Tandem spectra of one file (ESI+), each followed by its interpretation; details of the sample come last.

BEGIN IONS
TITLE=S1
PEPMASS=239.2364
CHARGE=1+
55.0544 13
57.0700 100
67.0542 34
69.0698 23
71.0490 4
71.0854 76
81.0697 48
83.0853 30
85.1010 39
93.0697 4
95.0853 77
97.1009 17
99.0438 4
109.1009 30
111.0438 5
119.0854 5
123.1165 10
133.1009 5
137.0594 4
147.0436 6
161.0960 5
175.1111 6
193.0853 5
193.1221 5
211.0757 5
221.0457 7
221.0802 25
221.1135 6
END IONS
The ion is C16H31O+. Class: Fatty Acyls. Estimated probability 1.00. Retention 0.1 min.

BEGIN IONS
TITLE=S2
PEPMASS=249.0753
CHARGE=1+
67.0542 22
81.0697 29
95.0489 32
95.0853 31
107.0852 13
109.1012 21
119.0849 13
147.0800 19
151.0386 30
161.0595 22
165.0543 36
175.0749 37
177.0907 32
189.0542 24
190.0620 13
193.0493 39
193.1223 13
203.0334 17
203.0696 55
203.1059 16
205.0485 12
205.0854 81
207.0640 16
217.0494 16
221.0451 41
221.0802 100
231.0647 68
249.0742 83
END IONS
The ion is C13H13O5+. Estimated probability 0.98. Retention 0.1 min.

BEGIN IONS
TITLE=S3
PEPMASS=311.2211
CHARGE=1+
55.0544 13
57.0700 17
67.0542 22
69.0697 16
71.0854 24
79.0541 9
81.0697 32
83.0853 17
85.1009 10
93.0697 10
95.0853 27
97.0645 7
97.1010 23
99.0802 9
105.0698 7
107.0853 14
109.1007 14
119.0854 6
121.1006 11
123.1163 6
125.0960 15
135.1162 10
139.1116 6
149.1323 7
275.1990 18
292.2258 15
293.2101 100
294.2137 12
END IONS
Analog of FA 18:2;O; mass difference +13.9793, +O -H2. Ion C18H31O4+, neutral C18H30O4. Probably CH2 oxidized to a carbonyl; the site is not known. The link is tentative. Retention 0.2 min.

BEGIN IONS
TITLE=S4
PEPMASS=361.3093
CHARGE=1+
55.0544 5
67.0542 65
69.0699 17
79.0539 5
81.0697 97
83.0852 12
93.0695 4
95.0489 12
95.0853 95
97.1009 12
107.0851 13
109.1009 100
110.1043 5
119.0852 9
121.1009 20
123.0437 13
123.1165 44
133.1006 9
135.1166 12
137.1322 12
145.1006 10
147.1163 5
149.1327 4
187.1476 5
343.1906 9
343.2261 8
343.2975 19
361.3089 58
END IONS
The ion is C24H41O2+. Estimated probability 1.00. Retention 0.2 min.

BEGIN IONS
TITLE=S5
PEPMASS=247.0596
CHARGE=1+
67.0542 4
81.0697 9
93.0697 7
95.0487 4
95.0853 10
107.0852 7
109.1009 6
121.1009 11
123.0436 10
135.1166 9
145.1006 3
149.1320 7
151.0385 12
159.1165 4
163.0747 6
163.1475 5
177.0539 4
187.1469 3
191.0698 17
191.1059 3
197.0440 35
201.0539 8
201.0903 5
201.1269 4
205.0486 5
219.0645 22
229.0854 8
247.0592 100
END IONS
The ion is C13H11O5+. Estimated probability 0.97. Retention 0.2 min.

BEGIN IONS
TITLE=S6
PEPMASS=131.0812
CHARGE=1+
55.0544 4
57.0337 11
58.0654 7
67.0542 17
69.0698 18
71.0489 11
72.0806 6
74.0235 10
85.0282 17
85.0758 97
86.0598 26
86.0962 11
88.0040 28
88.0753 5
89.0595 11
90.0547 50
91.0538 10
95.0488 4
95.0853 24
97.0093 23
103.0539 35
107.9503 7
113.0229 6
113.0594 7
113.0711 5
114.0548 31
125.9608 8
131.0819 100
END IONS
The ion is C5H11N2O2+. Estimated probability 1.00. Retention 0.2 min.

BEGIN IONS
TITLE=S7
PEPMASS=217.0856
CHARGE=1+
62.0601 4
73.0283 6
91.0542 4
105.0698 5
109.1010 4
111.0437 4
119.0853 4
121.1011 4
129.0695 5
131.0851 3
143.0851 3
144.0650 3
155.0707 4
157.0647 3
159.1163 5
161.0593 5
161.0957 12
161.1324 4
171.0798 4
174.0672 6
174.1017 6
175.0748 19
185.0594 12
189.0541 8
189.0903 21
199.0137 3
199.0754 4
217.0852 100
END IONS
The ion is C13H13O3+. Estimated probability 1.00. Retention 0.2 min.

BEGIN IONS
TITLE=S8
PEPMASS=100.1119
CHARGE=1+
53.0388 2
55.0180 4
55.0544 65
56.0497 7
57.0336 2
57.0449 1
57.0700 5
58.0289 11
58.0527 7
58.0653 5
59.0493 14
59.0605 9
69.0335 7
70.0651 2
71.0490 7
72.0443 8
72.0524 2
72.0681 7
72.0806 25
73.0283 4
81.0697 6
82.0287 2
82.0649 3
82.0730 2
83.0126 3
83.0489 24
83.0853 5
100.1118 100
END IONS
Likely formula C6H13N ([M+H]+, ion C6H14N+). Estimated probability 0.96. Retention 0.2 min.

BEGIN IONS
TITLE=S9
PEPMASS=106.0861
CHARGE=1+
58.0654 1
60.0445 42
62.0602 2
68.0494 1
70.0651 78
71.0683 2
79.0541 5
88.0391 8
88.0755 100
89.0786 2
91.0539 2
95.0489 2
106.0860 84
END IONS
[M+H]+, C4H11NO2, N(CCO)CCO, Diethanolamine [level 2]. Belongs to Organic nitrogen compounds / Organonitrogen compounds. Retention 0.3 min.

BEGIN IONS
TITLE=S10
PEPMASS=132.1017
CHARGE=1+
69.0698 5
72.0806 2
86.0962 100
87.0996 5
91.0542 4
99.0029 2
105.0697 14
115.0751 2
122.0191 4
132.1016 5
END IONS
Likely formula C6H13NO2 ([M+H]+, ion C6H14NO2+). Class: Carboxylic acids and derivatives. Estimated probability 1.00. Retention 0.4 min.
Ranked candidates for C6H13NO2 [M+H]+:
- Leucine, CC(C)CC(N)C(=O)O (0.15)
- Isoleucine, CCC(C)C(N)C(=O)O (0.04)
- Norleucine, CCCCC(N)C(=O)O (0.04)
- not listed (0.77)

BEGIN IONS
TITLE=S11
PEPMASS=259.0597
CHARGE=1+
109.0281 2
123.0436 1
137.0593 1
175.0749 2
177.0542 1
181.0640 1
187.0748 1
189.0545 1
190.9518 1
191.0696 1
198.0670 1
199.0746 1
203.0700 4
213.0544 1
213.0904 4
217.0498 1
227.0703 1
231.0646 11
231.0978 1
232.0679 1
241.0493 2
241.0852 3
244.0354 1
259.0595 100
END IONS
The ion is C14H11O5+. Estimated probability 1.00. Retention 0.4 min.

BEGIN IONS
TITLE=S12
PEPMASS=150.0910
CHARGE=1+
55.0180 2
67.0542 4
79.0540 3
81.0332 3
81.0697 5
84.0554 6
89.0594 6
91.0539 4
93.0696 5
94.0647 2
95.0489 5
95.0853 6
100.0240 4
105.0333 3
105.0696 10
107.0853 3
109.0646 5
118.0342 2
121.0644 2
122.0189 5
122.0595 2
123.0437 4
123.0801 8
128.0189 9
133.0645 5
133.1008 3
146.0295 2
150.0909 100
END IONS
The ion is C9H12NO+. Estimated probability 0.95. Retention 0.5 min.

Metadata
MS platform: Q Exactive
Preparation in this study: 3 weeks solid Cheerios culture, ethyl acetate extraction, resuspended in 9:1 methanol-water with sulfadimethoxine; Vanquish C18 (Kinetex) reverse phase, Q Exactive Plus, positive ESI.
Material: altertoxin II
Method: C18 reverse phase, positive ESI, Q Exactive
Run type: standard
Extract: ethyl acetate
Data set: Chemical and Genetic Fungal Diversity
Accession: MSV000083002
